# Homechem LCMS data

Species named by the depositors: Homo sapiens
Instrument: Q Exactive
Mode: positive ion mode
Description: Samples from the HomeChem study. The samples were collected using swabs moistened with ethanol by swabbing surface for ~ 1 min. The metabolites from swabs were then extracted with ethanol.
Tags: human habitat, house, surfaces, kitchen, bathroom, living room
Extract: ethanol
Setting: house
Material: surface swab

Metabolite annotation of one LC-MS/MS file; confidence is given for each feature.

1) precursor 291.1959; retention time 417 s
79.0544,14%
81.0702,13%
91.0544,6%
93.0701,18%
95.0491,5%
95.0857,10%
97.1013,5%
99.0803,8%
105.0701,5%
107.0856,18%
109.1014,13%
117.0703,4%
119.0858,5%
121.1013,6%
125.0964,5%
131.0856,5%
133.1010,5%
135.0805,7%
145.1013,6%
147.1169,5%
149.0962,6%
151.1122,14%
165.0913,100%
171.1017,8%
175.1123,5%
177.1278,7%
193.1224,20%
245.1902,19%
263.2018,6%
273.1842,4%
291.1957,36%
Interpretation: Composition C18H27O3+; not identified further.
Peak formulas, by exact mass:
- 79.0544 = C6H7+
- 81.0702 = C6H9+
- 91.0544 = C7H7+
- 93.0701 = C7H9+
- 95.0491 = C6H7O+
- 95.0857 = C7H11+
- 97.1013 = C7H13+
- 99.0803 = C6H11O+
- 105.0701 = C8H9+
- 107.0856 = C8H11+
- 109.1014 = C8H13+
- 117.0703 = C9H9+
- 119.0858 = C9H11+
- 131.0856 = C10H11+
- 133.1010 = C10H13+
- 135.0805 = C9H11O+
- 145.1013 = C11H13+
- 147.1169 = C11H15+
- 149.0962 = C10H13O+
- 151.1122 = C10H15O+
- 165.0913 = C10H13O2+
- 171.1017 = C9H15O3+
- 175.1123 = C12H15O+
- 177.1278 = C12H17O+
- 193.1224 = C12H17O2+ (loss of C6H10O)
- 245.1902 = C17H25O+ (loss of CH2O2)
- 263.2018 = C17H27O2+ (loss of CO)
- 291.1957 = C18H27O3+ (precursor)

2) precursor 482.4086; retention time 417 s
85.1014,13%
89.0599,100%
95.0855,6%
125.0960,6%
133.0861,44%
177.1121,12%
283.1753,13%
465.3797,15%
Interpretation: Ion C25H56NO7+, likely [M+NH4]+ of C25H52O7; structure open.
Ranked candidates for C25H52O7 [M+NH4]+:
- CCCCCCCCCCCCCOCCOCCOCCOCCOCCOCCO (30%)
- CC(C)CCCCCCCCCCOCCOCCOCCOCCOCCOCCO (9%)
- something else (61%)
Peak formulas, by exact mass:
- 85.1014 = C6H13+
- 95.0855 = C7H11+
- 283.1753 = C12H27O7+
- 465.3797 = C25H53O7+ (loss of NH3)

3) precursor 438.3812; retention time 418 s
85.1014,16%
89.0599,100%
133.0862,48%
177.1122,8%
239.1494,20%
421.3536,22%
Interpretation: Ion C23H52NO6+, likely [M+NH4]+ of C23H48O6; structure open. Class: Organooxygen compounds.
Ranked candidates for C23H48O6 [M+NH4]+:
- 2-[2-[2-[2-(2-tridecoxyethoxy)ethoxy]ethoxy]ethoxy]ethanol, CCCCCCCCCCCCCOCCOCCOCCOCCOCCO (30%)
- something else (70%)
Peak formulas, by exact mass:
- 85.1014 = C6H13+
- 239.1494 = C10H23O6+
- 421.3536 = C23H49O6+ (loss of NH3)

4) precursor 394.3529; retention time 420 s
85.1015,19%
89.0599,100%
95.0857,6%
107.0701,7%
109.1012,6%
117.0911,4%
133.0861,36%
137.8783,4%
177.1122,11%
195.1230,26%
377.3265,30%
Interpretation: Ion C21H48NO5+, likely [M+NH4]+ of C21H44O5; structure open.
Ranked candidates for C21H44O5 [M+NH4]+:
- 2-[2-[2-(2-tridecoxyethoxy)ethoxy]ethoxy]ethanol, CCCCCCCCCCCCCOCCOCCOCCOCCO (13%)
- 2-[2-[2-(2-tridecan-7-yloxyethoxy)ethoxy]ethoxy]ethanol, CCCCCCC(CCCCCC)OCCOCCOCCOCCO (6%)
- CCCCCCCCCCCC(C)OCCOCCOCCOCCO (in silico) (4%)
- something else (77%)
Peak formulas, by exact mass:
- 85.1015 = C6H13+
- 95.0857 = C7H11+
- 107.0701 = C4H11O3+
- 109.1012 = C8H13+
- 117.0911 = C6H13O2+
- 195.1230 = C8H19O5+
- 377.3265 = C21H45O5+ (loss of NH3)

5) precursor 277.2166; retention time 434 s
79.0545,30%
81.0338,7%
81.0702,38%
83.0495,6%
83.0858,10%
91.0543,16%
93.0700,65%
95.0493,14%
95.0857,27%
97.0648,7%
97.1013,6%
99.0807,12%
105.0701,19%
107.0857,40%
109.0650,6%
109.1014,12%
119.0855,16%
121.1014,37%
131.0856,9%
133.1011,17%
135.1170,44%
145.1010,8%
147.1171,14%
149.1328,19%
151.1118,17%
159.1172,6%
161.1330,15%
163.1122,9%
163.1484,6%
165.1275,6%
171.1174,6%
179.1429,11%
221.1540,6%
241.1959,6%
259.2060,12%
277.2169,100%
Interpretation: Composition C18H29O2+; not identified further.
Peak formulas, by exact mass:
- 79.0545 = C6H7+
- 81.0338 = C5H5O+
- 81.0702 = C6H9+
- 83.0495 = C5H7O+
- 83.0858 = C6H11+
- 91.0543 = C7H7+
- 93.0700 = C7H9+
- 95.0493 = C6H7O+
- 95.0857 = C7H11+
- 97.0648 = C6H9O+
- 97.1013 = C7H13+
- 99.0807 = C6H11O+
- 105.0701 = C8H9+
- 107.0857 = C8H11+
- 109.0650 = C7H9O+
- 109.1014 = C8H13+
- 119.0855 = C9H11+
- 131.0856 = C10H11+
- 133.1011 = C10H13+
- 135.1170 = C10H15+
- 145.1010 = C11H13+
- 147.1171 = C11H15+
- 149.1328 = C11H17+
- 151.1118 = C10H15O+
- 159.1172 = C12H15+
- 161.1330 = C12H17+
- 163.1122 = C11H15O+
- 163.1484 = C12H19+
- 165.1275 = C11H17O+
- 179.1429 = C12H19O+ (loss of C6H10O)
- 221.1540 = C14H21O2+ (loss of C4H8)
- 241.1959 = C18H25+ (loss of 2 H2O)
- 259.2060 = C18H27O+ (loss of H2O)
- 277.2169 = C18H29O2+ (precursor)

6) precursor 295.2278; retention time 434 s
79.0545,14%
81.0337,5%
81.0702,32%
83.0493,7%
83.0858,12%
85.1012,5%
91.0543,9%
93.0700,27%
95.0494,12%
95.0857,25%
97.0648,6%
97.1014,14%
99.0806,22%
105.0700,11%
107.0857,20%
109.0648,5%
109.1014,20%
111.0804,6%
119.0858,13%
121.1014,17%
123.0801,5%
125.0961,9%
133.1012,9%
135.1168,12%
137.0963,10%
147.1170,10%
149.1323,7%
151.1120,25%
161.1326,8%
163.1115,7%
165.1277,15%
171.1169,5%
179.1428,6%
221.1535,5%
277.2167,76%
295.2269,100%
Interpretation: Composition C18H31O3+; not identified further.
Peak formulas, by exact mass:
- 79.0545 = C6H7+
- 81.0337 = C5H5O+
- 81.0702 = C6H9+
- 83.0493 = C5H7O+
- 83.0858 = C6H11+
- 85.1012 = C6H13+
- 91.0543 = C7H7+
- 93.0700 = C7H9+
- 95.0494 = C6H7O+
- 95.0857 = C7H11+
- 97.0648 = C6H9O+
- 97.1014 = C7H13+
- 99.0806 = C6H11O+
- 105.0700 = C8H9+
- 107.0857 = C8H11+
- 109.0648 = C7H9O+
- 109.1014 = C8H13+
- 111.0804 = C7H11O+
- 119.0858 = C9H11+
- 123.0801 = C8H11O+
- 133.1012 = C10H13+
- 135.1168 = C10H15+
- 137.0963 = C9H13O+
- 147.1170 = C11H15+
- 149.1323 = C11H17+
- 151.1120 = C10H15O+
- 161.1326 = C12H17+
- 163.1115 = C11H15O+
- 165.1277 = C11H17O+
- 179.1428 = C12H19O+
- 221.1535 = C14H21O2+ (loss of C4H10O)
- 277.2167 = C18H29O2+ (loss of H2O)
- 295.2269 = C18H31O3+ (precursor)

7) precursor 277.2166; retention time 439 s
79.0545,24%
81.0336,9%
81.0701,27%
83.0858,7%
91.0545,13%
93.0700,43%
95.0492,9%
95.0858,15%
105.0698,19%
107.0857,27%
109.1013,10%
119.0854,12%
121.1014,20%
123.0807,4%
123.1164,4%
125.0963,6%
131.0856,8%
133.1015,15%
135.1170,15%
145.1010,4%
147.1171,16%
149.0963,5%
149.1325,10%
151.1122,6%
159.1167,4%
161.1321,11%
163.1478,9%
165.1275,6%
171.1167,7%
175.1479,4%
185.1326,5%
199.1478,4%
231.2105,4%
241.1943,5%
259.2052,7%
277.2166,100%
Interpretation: Composition C18H29O2+; not identified further.
Peak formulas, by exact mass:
- 79.0545 = C6H7+
- 81.0336 = C5H5O+
- 81.0701 = C6H9+
- 83.0858 = C6H11+
- 91.0545 = C7H7+
- 93.0700 = C7H9+
- 95.0492 = C6H7O+
- 95.0858 = C7H11+
- 105.0698 = C8H9+
- 107.0857 = C8H11+
- 109.1013 = C8H13+
- 119.0854 = C9H11+
- 123.0807 = C8H11O+
- 123.1164 = C9H15+
- 131.0856 = C10H11+
- 133.1015 = C10H13+
- 135.1170 = C10H15+
- 145.1010 = C11H13+
- 147.1171 = C11H15+
- 149.0963 = C10H13O+
- 149.1325 = C11H17+
- 151.1122 = C10H15O+
- 159.1167 = C12H15+
- 161.1321 = C12H17+
- 163.1478 = C12H19+
- 165.1275 = C11H17O+
- 175.1479 = C13H19+
- 199.1478 = C15H19+ (loss of C3H10O2)
- 231.2105 = C17H27+ (loss of CH2O2)
- 259.2052 = C18H27O+ (loss of H2O)
- 277.2166 = C18H29O2+ (precursor)

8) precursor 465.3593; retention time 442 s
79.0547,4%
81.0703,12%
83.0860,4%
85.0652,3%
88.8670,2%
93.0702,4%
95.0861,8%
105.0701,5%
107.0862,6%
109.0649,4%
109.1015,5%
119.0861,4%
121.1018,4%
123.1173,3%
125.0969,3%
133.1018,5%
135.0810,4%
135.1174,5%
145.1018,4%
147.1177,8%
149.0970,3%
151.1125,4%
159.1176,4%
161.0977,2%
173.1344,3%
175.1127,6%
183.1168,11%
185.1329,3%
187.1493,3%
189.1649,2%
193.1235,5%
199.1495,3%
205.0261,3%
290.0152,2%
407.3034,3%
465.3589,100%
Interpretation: Tentative composition C28H49O5+.
Peak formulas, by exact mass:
- 79.0547 = C6H7+
- 81.0703 = C6H9+
- 83.0860 = C6H11+
- 85.0652 = C5H9O+
- 93.0702 = C7H9+
- 95.0861 = C7H11+
- 105.0701 = C8H9+
- 107.0862 = C8H11+
- 109.0649 = C7H9O+
- 109.1015 = C8H13+
- 119.0861 = C9H11+
- 123.1173 = C9H15+
- 133.1018 = C10H13+
- 135.0810 = C9H11O+
- 135.1174 = C10H15+
- 145.1018 = C11H13+
- 147.1177 = C11H15+
- 149.0970 = C10H13O+
- 151.1125 = C10H15O+
- 159.1176 = C12H15+
- 175.1127 = C12H15O+
- 183.1168 = C14H15+
- 185.1329 = C14H17+
- 187.1493 = C14H19+
- 189.1649 = C14H21+
- 193.1235 = C12H17O2+
- 465.3589 = C28H49O5+ (precursor)

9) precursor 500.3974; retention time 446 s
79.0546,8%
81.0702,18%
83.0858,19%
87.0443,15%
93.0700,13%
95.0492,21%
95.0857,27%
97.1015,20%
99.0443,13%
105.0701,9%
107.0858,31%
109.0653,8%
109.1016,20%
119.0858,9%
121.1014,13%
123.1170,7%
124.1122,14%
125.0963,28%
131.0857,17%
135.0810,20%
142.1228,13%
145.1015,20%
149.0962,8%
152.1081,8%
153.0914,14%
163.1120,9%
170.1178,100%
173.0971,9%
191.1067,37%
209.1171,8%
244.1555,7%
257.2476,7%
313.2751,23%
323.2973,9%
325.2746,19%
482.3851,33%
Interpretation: Ion C28H54NO6+, likely [M+H]+ of C28H53NO6; structure open. Class: Glycerolipids.
Peak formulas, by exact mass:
- 79.0546 = C6H7+
- 81.0702 = C6H9+
- 83.0858 = C6H11+
- 87.0443 = C4H7O2+
- 93.0700 = C7H9+
- 95.0492 = C6H7O+
- 95.0857 = C7H11+
- 97.1015 = C7H13+
- 99.0443 = C5H7O2+
- 105.0701 = C8H9+
- 107.0858 = C8H11+
- 109.0653 = C7H9O+
- 109.1016 = C8H13+
- 119.0858 = C9H11+
- 123.1170 = C9H15+
- 124.1122 = C8H14N+
- 131.0857 = C10H11+
- 135.0810 = C9H11O+
- 142.1228 = C8H16NO+
- 145.1015 = C11H13+
- 149.0962 = C10H13O+
- 152.1081 = C9H14NO+
- 153.0914 = C9H13O2+
- 163.1120 = C11H15O+
- 170.1178 = C9H16NO2+
- 173.0971 = C12H13O+
- 191.1067 = C12H15O2+
- 209.1171 = C12H17O3+
- 244.1555 = C12H22NO4+
- 257.2476 = C16H33O2+
- 313.2751 = C19H37O3+
- 325.2746 = C20H37O3+
- 482.3851 = C28H52NO5+ (loss of H2O)

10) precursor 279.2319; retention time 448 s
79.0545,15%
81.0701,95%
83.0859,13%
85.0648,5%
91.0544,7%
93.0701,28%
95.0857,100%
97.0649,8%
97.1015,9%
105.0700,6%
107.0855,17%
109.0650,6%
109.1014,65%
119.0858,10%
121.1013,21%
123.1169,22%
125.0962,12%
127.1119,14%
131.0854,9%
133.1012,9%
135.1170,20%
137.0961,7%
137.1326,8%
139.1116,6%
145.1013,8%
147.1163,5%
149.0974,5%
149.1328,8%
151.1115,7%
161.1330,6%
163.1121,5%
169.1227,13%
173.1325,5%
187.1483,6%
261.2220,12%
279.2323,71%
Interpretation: Composition C18H31O2+; not identified further. Class: Fatty Acyls.
Peak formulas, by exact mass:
- 79.0545 = C6H7+
- 81.0701 = C6H9+
- 83.0859 = C6H11+
- 85.0648 = C5H9O+
- 91.0544 = C7H7+
- 93.0701 = C7H9+
- 95.0857 = C7H11+
- 97.0649 = C6H9O+
- 97.1015 = C7H13+
- 105.0700 = C8H9+
- 107.0855 = C8H11+
- 109.0650 = C7H9O+
- 109.1014 = C8H13+
- 119.0858 = C9H11+
- 123.1169 = C9H15+
- 127.1119 = C8H15O+
- 131.0854 = C10H11+
- 133.1012 = C10H13+
- 135.1170 = C10H15+
- 137.0961 = C9H13O+
- 137.1326 = C10H17+
- 139.1116 = C9H15O+
- 145.1013 = C11H13+
- 147.1163 = C11H15+
- 149.1328 = C11H17+
- 151.1115 = C10H15O+
- 161.1330 = C12H17+
- 163.1121 = C11H15O+
- 169.1227 = C10H17O2+
- 261.2220 = C18H29O+ (loss of H2O)
- 279.2323 = C18H31O2+ (precursor)

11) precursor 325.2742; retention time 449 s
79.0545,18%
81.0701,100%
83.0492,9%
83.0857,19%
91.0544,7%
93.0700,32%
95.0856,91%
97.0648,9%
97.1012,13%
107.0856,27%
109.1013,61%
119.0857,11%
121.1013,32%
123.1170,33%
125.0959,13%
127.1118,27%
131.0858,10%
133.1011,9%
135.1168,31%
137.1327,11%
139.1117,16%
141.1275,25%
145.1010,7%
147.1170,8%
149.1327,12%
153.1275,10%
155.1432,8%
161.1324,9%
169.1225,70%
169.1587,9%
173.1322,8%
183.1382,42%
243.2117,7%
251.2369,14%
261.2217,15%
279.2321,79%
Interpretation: Composition C20H37O3+; not identified further. Class: Fatty Acyls.
Peak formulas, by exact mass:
- 79.0545 = C6H7+
- 81.0701 = C6H9+
- 83.0492 = C5H7O+
- 83.0857 = C6H11+
- 91.0544 = C7H7+
- 93.0700 = C7H9+
- 95.0856 = C7H11+
- 97.0648 = C6H9O+
- 97.1012 = C7H13+
- 107.0856 = C8H11+
- 109.1013 = C8H13+
- 119.0857 = C9H11+
- 123.1170 = C9H15+
- 127.1118 = C8H15O+
- 131.0858 = C10H11+
- 133.1011 = C10H13+
- 135.1168 = C10H15+
- 137.1327 = C10H17+
- 139.1117 = C9H15O+
- 141.1275 = C9H17O+
- 145.1010 = C11H13+
- 147.1170 = C11H15+
- 149.1327 = C11H17+
- 153.1275 = C10H17O+
- 155.1432 = C10H19O+
- 161.1324 = C12H17+
- 169.1225 = C10H17O2+
- 169.1587 = C11H21O+
- 173.1322 = C13H17+
- 183.1382 = C11H19O2+
- 243.2117 = C18H27+ (loss of C2H10O3)
- 251.2369 = C17H31O+ (loss of C3H6O2)
- 261.2217 = C18H29O+ (loss of C2H8O2)
- 279.2321 = C18H31O2+ (loss of C2H6O)

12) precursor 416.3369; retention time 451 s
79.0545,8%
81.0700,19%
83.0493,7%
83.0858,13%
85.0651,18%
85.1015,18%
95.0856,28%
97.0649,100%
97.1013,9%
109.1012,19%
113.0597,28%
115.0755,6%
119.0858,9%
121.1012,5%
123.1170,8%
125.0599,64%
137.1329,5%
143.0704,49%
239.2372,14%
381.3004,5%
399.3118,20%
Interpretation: Ion C23H46NO5+, likely [M+NH4]+ of C23H42O5; structure open. Class: Fatty Acyls.
Peak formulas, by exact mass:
- 79.0545 = C6H7+
- 81.0700 = C6H9+
- 83.0493 = C5H7O+
- 83.0858 = C6H11+
- 85.0651 = C5H9O+
- 85.1015 = C6H13+
- 95.0856 = C7H11+
- 97.0649 = C6H9O+
- 97.1013 = C7H13+
- 109.1012 = C8H13+
- 113.0597 = C6H9O2+
- 115.0755 = C6H11O2+
- 119.0858 = C9H11+
- 123.1170 = C9H15+
- 125.0599 = C7H9O2+
- 137.1329 = C10H17+
- 143.0704 = C7H11O3+
- 239.2372 = C16H31O+
- 381.3004 = C23H41O4+ (loss of H2O + NH3)
- 399.3118 = C23H43O5+ (loss of NH3)

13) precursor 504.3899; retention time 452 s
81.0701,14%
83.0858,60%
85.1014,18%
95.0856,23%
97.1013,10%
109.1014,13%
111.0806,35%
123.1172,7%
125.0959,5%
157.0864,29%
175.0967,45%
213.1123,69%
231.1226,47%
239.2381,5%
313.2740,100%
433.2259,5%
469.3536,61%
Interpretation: Ion C27H54NO7+, likely [M+NH4]+ of C27H50O7; structure open.
Peak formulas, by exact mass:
- 81.0701 = C6H9+
- 83.0858 = C6H11+
- 85.1014 = C6H13+
- 95.0856 = C7H11+
- 97.1013 = C7H13+
- 109.1014 = C8H13+
- 111.0806 = C7H11O+
- 123.1172 = C9H15+
- 157.0864 = C8H13O3+
- 175.0967 = C8H15O4+
- 213.1123 = C11H17O4+
- 231.1226 = C11H19O5+
- 239.2381 = C16H31O+
- 313.2740 = C19H37O3+
- 469.3536 = C27H49O6+ (loss of H2O + NH3)

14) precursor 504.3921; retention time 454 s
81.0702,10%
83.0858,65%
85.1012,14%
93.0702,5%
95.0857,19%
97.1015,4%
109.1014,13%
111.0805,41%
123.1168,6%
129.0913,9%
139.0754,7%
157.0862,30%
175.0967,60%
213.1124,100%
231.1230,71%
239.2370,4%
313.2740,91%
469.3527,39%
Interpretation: Ion C27H54NO7+, likely [M+NH4]+ of C27H50O7; structure open.
Peak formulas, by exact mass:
- 81.0702 = C6H9+
- 83.0858 = C6H11+
- 85.1012 = C6H13+
- 93.0702 = C7H9+
- 95.0857 = C7H11+
- 97.1015 = C7H13+
- 109.1014 = C8H13+
- 111.0805 = C7H11O+
- 123.1168 = C9H15+
- 129.0913 = C7H13O2+
- 139.0754 = C8H11O2+
- 157.0862 = C8H13O3+
- 175.0967 = C8H15O4+
- 213.1124 = C11H17O4+
- 231.1230 = C11H19O5+
- 239.2370 = C16H31O+
- 313.2740 = C19H37O3+
- 469.3527 = C27H49O6+ (loss of H2O + NH3)

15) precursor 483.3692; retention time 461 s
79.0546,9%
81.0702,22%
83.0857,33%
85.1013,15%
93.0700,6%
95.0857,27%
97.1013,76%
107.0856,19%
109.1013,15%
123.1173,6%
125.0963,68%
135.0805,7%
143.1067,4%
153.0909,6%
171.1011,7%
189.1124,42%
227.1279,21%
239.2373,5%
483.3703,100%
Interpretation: Tentative composition C28H51O6+. This ion alone may not settle the call.
Peak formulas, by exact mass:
- 79.0546 = C6H7+
- 81.0702 = C6H9+
- 83.0857 = C6H11+
- 85.1013 = C6H13+
- 93.0700 = C7H9+
- 95.0857 = C7H11+
- 97.1013 = C7H13+
- 107.0856 = C8H11+
- 109.1013 = C8H13+
- 123.1173 = C9H15+
- 135.0805 = C9H11O+
- 143.1067 = C8H15O2+
- 153.0909 = C9H13O2+
- 171.1011 = C9H15O3+
- 189.1124 = C9H17O4+
- 227.1279 = C12H19O4+
- 239.2373 = C16H31O+
- 483.3703 = C28H51O6+ (precursor)

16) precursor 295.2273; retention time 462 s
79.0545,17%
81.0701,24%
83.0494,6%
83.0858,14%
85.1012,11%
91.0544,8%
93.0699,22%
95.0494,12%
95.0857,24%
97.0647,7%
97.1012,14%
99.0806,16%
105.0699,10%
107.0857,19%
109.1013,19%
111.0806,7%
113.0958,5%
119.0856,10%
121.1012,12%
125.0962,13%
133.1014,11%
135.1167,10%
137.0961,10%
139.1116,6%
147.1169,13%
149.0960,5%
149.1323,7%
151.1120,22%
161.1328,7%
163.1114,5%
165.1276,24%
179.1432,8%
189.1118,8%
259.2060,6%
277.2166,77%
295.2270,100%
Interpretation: Composition C18H31O3+; not identified further.
Peak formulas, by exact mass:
- 79.0545 = C6H7+
- 81.0701 = C6H9+
- 83.0494 = C5H7O+
- 83.0858 = C6H11+
- 85.1012 = C6H13+
- 91.0544 = C7H7+
- 93.0699 = C7H9+
- 95.0494 = C6H7O+
- 95.0857 = C7H11+
- 97.0647 = C6H9O+
- 97.1012 = C7H13+
- 99.0806 = C6H11O+
- 105.0699 = C8H9+
- 107.0857 = C8H11+
- 109.1013 = C8H13+
- 111.0806 = C7H11O+
- 113.0958 = C7H13O+
- 119.0856 = C9H11+
- 133.1014 = C10H13+
- 135.1167 = C10H15+
- 137.0961 = C9H13O+
- 139.1116 = C9H15O+
- 147.1169 = C11H15+
- 149.0960 = C10H13O+
- 149.1323 = C11H17+
- 151.1120 = C10H15O+
- 161.1328 = C12H17+
- 163.1114 = C11H15O+
- 165.1276 = C11H17O+
- 179.1432 = C12H19O+
- 259.2060 = C18H27O+ (loss of 2 H2O)
- 277.2166 = C18H29O2+ (loss of H2O)
- 295.2270 = C18H31O3+ (precursor)

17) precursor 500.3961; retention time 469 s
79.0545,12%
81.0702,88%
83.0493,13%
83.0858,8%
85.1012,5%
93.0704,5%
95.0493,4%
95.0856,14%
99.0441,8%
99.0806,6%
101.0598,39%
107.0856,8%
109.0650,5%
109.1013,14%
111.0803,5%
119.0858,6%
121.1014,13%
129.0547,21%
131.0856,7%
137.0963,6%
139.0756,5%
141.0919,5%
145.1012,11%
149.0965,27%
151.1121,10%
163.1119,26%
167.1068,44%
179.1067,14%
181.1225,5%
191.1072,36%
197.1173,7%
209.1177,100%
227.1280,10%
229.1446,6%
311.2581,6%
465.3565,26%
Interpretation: Ion C28H54NO6+, likely [M+NH4]+ of C28H50O6; structure open.
Peak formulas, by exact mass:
- 79.0545 = C6H7+
- 81.0702 = C6H9+
- 83.0493 = C5H7O+
- 83.0858 = C6H11+
- 85.1012 = C6H13+
- 93.0704 = C7H9+
- 95.0493 = C6H7O+
- 95.0856 = C7H11+
- 99.0441 = C5H7O2+
- 99.0806 = C6H11O+
- 101.0598 = C5H9O2+
- 107.0856 = C8H11+
- 109.0650 = C7H9O+
- 109.1013 = C8H13+
- 111.0803 = C7H11O+
- 119.0858 = C9H11+
- 129.0547 = C6H9O3+
- 131.0856 = C10H11+
- 137.0963 = C9H13O+
- 139.0756 = C8H11O2+
- 141.0919 = C8H13O2+
- 145.1012 = C11H13+
- 149.0965 = C10H13O+
- 151.1121 = C10H15O+
- 163.1119 = C11H15O+
- 167.1068 = C10H15O2+
- 179.1067 = C11H15O2+
- 181.1225 = C11H17O2+
- 191.1072 = C12H15O2+
- 197.1173 = C11H17O3+
- 209.1177 = C12H17O3+
- 227.1280 = C12H19O4+
- 229.1446 = C12H21O4+
- 311.2581 = C19H35O3+
- 465.3565 = C28H49O5+ (loss of H2O + NH3)

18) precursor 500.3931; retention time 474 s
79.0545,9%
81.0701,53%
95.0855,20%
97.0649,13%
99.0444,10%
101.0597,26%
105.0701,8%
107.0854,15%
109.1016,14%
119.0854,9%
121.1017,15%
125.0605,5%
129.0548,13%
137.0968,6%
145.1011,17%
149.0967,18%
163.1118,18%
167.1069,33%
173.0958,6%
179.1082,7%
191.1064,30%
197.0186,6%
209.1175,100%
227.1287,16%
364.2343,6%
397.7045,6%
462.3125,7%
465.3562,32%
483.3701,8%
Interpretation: Ion C28H54NO6+, likely [M+NH4]+ of C28H50O6; structure open.
Peak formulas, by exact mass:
- 79.0545 = C6H7+
- 81.0701 = C6H9+
- 95.0855 = C7H11+
- 97.0649 = C6H9O+
- 99.0444 = C5H7O2+
- 101.0597 = C5H9O2+
- 105.0701 = C8H9+
- 107.0854 = C8H11+
- 109.1016 = C8H13+
- 119.0854 = C9H11+
- 125.0605 = C7H9O2+
- 129.0548 = C6H9O3+
- 137.0968 = C9H13O+
- 145.1011 = C11H13+
- 149.0967 = C10H13O+
- 163.1118 = C11H15O+
- 167.1069 = C10H15O2+
- 173.0958 = C12H13O+
- 191.1064 = C12H15O2+
- 209.1175 = C12H17O3+
- 227.1287 = C12H19O4+
- 483.3701 = C28H51O6+ (loss of NH3)
